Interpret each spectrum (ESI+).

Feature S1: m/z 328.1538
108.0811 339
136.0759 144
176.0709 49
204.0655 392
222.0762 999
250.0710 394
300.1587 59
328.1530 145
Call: Composition C19H22NO4+; not identified further. tR 14.4 min.

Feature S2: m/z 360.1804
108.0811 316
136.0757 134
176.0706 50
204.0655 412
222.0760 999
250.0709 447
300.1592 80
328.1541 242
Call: Composition C20H26NO5+; not identified further. tR 14.6 min.

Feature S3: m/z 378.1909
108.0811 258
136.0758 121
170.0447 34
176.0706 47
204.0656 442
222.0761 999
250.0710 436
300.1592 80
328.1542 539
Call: C20H28NO6+; most likely C20H27NO6 as [M+H]+. No structure assigned. tR 14.6 min.

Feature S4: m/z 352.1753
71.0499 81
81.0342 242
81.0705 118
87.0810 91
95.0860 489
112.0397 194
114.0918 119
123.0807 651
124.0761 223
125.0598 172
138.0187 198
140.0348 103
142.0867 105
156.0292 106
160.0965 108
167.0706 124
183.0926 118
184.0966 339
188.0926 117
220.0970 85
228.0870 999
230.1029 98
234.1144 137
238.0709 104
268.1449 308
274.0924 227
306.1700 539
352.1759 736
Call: C18H26NO6+; most likely C18H25NO6 as [M+H]+. No structure assigned. tR 14.7 min.
Ranked candidates for C18H25NO6 [M+H]+: Demethyl-harzianic acid, CCCC=CC=CC(O)=C1C(=O)NC(CC(O)(C(=O)O)C(C)C)C1=O (0.49); other (0.51)

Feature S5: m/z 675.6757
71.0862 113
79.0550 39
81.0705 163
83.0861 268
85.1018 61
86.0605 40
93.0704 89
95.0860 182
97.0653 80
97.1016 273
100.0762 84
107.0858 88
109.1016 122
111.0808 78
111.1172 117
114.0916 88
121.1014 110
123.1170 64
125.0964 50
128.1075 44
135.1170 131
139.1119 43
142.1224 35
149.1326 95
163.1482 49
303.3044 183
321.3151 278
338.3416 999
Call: Composition C44H87N2O2+; not identified further. tR 14.8 min.

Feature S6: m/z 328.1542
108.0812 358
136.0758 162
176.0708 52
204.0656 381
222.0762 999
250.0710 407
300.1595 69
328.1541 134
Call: Composition C19H22NO4+; not identified further. tR 14.8 min.

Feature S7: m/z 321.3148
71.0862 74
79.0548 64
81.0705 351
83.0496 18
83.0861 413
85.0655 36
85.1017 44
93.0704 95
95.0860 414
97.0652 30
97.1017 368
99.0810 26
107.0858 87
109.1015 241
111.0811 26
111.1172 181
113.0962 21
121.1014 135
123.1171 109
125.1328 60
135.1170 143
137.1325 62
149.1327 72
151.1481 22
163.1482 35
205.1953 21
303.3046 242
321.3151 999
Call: Composition C22H41O+; not identified further. May be an in-source fragment. tR 14.8 min.

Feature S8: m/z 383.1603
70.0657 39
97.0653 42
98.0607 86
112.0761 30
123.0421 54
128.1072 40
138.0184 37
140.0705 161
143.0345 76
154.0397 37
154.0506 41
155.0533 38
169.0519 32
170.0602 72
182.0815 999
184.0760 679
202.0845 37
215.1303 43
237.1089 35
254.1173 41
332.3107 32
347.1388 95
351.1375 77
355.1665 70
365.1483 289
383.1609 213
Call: Best formula C21H22N2O5 as [M+H]+; not identified further. tR 15.0 min.

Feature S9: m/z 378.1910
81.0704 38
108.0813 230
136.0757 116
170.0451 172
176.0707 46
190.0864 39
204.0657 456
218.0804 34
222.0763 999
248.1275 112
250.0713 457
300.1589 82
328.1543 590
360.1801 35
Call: C20H28NO6+; most likely C20H27NO6 as [M+H]+. No structure assigned. tR 15.0 min.

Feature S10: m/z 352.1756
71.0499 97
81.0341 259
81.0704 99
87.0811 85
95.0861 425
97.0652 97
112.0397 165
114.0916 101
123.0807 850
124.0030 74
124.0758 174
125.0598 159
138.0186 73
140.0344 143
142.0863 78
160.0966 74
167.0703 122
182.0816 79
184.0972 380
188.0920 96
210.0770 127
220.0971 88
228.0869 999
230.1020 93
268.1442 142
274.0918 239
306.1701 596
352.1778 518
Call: C18H26NO6+; most likely C18H25NO6 as [M+H]+. No structure assigned. tR 15.1 min.
Ranked candidates for C18H25NO6 [M+H]+: Demethyl-harzianic acid, CCCC=CC=CC(O)=C1C(=O)NC(CC(O)(C(=O)O)C(C)C)C1=O (0.49); other (0.51)

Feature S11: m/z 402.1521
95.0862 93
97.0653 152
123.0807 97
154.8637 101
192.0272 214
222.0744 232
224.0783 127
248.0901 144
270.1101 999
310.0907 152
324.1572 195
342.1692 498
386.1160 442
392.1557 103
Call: Composition C19H25NNaO7+; not identified further. Another ion of the same compound would help confirm this. tR 15.2 min.

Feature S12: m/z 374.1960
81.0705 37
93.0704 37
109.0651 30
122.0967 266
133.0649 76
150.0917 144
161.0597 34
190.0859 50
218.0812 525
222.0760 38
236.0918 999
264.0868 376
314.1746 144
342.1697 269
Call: Composition C21H28NO5+; not identified further. tR 15.3 min.

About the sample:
Acquired on: Q Exactive
Run details: run type: medium control; extract: PBS; medium: SY
Title: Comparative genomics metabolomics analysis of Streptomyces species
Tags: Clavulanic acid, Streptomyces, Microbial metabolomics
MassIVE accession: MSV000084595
